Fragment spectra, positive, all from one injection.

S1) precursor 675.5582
	Masse 81.0706, Int. 96 C6H9+
	Masse 85.1019, Int. 42 C6H13+
	Masse 95.0861, Int. 94 C7H11+
	Masse 107.0860, Int. 67 C8H11+
	Masse 109.1016, Int. 89 C8H13+
	Masse 121.1015, Int. 76 C9H13+
	Masse 133.1015, Int. 48 C10H13+
	Masse 135.1170, Int. 124 C10H15+
	Masse 147.1170, Int. 81 C11H15+
	Masse 149.1327, Int. 96 C11H17+
	Masse 161.1327, Int. 72 C12H17+
	Masse 163.1483, Int. 65 C12H19+
	Masse 175.1481, Int. 67 C13H19+
	Masse 195.1378, Int. 47 C12H19O2+
	Masse 201.1639, Int. 57 C15H21+
	Masse 215.1796, Int. 106 C16H23+
	Masse 221.1538, Int. 61 C14H21O2+
	Masse 243.2110, Int. 44 C18H27+
	Masse 247.1695, Int. 75 C16H23O2+
	Masse 247.2421, Int. 60 C18H31+
	Masse 261.1851, Int. 72 C17H25O2+
	Masse 265.2527, Int. 88 C18H33O+
	Masse 275.2007, Int. 54 C18H27O2+
	Masse 283.2634, Int. 100 C18H35O2+
	Masse 311.2733, Int. 59 C23H35+
	Masse 321.2583, Int. 97 C24H33+
	Masse 339.2684, Int. 188 C24H35O+
	Masse 357.2790, Int. 999 C24H37O2+
Interpretation: Ion formula C42H75O6+; adduct and structure open. RT = 11.4 min

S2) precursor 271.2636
	Masse 79.0549, Int. 16 C6H7+ (loss of C11H28O2)
	Masse 81.0708, Int. 95 C6H9+ (loss of C11H26O2)
	Masse 83.0860, Int. 105 C6H11+ (loss of C11H24O2)
	Masse 85.0651, Int. 22 C5H9O+ (loss of C12H26O)
	Masse 85.1018, Int. 108 C6H13+ (loss of C11H22O2)
	Masse 89.0603, Int. 62
	Masse 93.0705, Int. 29 C7H9+ (loss of C10H26O2)
	Masse 95.0861, Int. 102 C7H11+ (loss of C10H24O2)
	Masse 97.0656, Int. 49 C6H9O+ (loss of C11H26O)
	Masse 97.1018, Int. 107 C7H13+ (loss of C10H22O2)
	Masse 101.0607, Int. 21 C5H9O2+ (loss of C12H26)
	Masse 103.0759, Int. 249 C5H11O2+ (loss of C12H24)
	Masse 107.0861, Int. 57 C8H11+ (loss of C9H24O2)
	Masse 109.1019, Int. 51 C8H13+ (loss of C9H22O2)
	Masse 111.0811, Int. 39 C7H11O+ (loss of C10H24O)
	Masse 111.1173, Int. 21 C8H15+ (loss of C9H20O2)
	Masse 115.0749, Int. 20 C6H11O2+ (loss of C11H24)
	Masse 117.0912, Int. 123 C6H13O2+ (loss of C11H22)
	Masse 121.1015, Int. 39 C9H13+ (loss of C8H22O2)
	Masse 123.1171, Int. 22 C9H15+ (loss of C8H20O2)
	Masse 125.0964, Int. 38 C8H13O+ (loss of C9H22O)
	Masse 129.0915, Int. 20 C7H13O2+ (loss of C10H22)
	Masse 131.1072, Int. 46 C7H15O2+ (loss of C10H20)
	Masse 135.1170, Int. 50 C10H15+ (loss of C7H20O2)
	Masse 139.1121, Int. 28 C9H15O+ (loss of C8H20O)
	Masse 149.1324, Int. 40 C11H17+ (loss of C6H18O2)
	Masse 253.1952, Int. 44
	Masse 271.2635, Int. 999 precursor
Interpretation: Ion C17H35O2+, likely [M+H]+ of C17H34O2; structure open. Class: Fatty Acyls. RT = 15.0 min.
Candidates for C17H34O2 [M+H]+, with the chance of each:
  12% Methyl hexadecanoate, CCCCCCCCCCCCCCCC(=O)OC
  88% none of these

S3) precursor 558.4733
	Masse 81.0705, Int. 39
	Masse 83.0862, Int. 32
	Masse 93.0704, Int. 33
	Masse 95.0861, Int. 26
	Masse 97.0653, Int. 21
	Masse 107.0860, Int. 27
	Masse 121.1015, Int. 27
	Masse 135.1170, Int. 35
	Masse 149.1326, Int. 219 C11H17+
	Masse 159.1170, Int. 61 C12H15+
	Masse 167.1432, Int. 165 C11H19O+
	Masse 177.1275, Int. 59 C12H17O+
	Masse 195.1380, Int. 29
	Masse 199.1694, Int. 35
	Masse 227.1639, Int. 23
	Masse 231.1592, Int. 44 C12H23O4+
	Masse 245.1748, Int. 999 C13H25O4+
Interpretation: Ion C32H64NO6+, likely [M+NH4]+ of C32H60O6; structure open. RT = 11.5 min

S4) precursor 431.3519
	Masse 81.0706, Int. 54 C6H9+
	Masse 83.0862, Int. 51 C6H11+
	Masse 85.1018, Int. 85 C6H13+
	Masse 95.0861, Int. 65 C7H11+
	Masse 97.1018, Int. 46 C7H13+
	Masse 109.1017, Int. 40 C8H13+
	Masse 111.1172, Int. 28
	Masse 137.0599, Int. 55 C8H9O2+
	Masse 151.0755, Int. 237 C9H11O2+
	Masse 165.0549, Int. 79 C9H9O3+
	Masse 165.0912, Int. 125 C10H13O2+
	Masse 167.0704, Int. 999 C9H11O3+
	Masse 175.0756, Int. 40
	Masse 177.0912, Int. 65 C11H13O2+
	Masse 179.0705, Int. 59 C10H11O3+
	Masse 179.1066, Int. 42 C11H15O2+
	Masse 181.0861, Int. 60 C10H13O3+
	Masse 189.0912, Int. 79 C12H13O2+
	Masse 191.1068, Int. 35
	Masse 193.0862, Int. 126 C11H13O3+
	Masse 203.1069, Int. 72 C13H15O2+
	Masse 207.1018, Int. 169 C12H15O3+
	Masse 217.1226, Int. 52 C14H17O2+
	Masse 221.1174, Int. 84 C13H17O3+
	Masse 235.1331, Int. 35
	Masse 403.3600, Int. 28
	Masse 413.3414, Int. 52 C28H45O2+ (loss of H2O)
	Masse 431.3511, Int. 394 precursor
Interpretation: Ion formula C28H47O3+; adduct and structure open. Class: Prenol lipids. RT = 11.5 min

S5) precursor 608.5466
	Masse 81.0706, Int. 66 C6H9+
	Masse 83.0862, Int. 130 C6H11+
	Masse 85.1019, Int. 999 C6H13+
	Masse 95.0861, Int. 63 C7H11+
	Masse 97.1018, Int. 191 C7H13+
	Masse 99.0810, Int. 29
	Masse 99.1174, Int. 141 C7H15+
	Masse 101.0966, Int. 43 C6H13O+
	Masse 109.1017, Int. 41 C8H13+
	Masse 111.1173, Int. 118 C8H15+
	Masse 113.1329, Int. 77 C8H17+
	Masse 117.0914, Int. 420 C6H13O2+
	Masse 121.1016, Int. 30
	Masse 125.1329, Int. 52 C9H17+
	Masse 127.1484, Int. 57 C9H19+
	Masse 135.1170, Int. 28
	Masse 141.1639, Int. 60 C10H21+
	Masse 155.1795, Int. 57 C11H23+
	Masse 169.1953, Int. 41 C12H25+
	Masse 175.1333, Int. 69 C9H19O3+
	Masse 225.2579, Int. 105 C16H33+
	Masse 233.1745, Int. 33
	Masse 251.1855, Int. 28
	Masse 277.2162, Int. 44 C18H29O2+
	Masse 279.2322, Int. 98 C18H31O2+
	Masse 283.2998, Int. 172 C19H39O+
	Masse 341.3418, Int. 198
	Masse 591.5193, Int. 30
Interpretation: Ion C34H74NO7+, likely [M+NH4]+ of C34H70O7; structure open. Class: Organooxygen compounds. RT = 12.0 min.
Candidates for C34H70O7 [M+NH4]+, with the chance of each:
  21% CCCCCCCCCCCCCCCCOCC(C)OCC(C)OCC(C)OCC(C)OCC(C)OCC(C)O (in silico)
  79% none of these

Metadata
Organism: Mus musculus
Acquired on: Q Exactive
Preparation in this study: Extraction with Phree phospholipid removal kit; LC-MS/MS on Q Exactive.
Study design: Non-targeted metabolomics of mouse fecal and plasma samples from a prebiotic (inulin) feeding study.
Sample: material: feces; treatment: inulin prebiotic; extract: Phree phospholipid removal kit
Project: Plasma and Fecal Samples
